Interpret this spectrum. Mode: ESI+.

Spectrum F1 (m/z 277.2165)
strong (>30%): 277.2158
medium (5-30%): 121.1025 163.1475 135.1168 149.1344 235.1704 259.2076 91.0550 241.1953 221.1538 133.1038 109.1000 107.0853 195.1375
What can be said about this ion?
Composition C18H29O2+; not identified further. Eluted at 7.3 min.

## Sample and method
Source: Cyanobacteria
Acquired on: maXis
Preparation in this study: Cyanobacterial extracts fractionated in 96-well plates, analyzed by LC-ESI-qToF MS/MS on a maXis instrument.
Method: LC-ESI-qToF MS/MS, maXis
Title: Cyanobacteria
Accession: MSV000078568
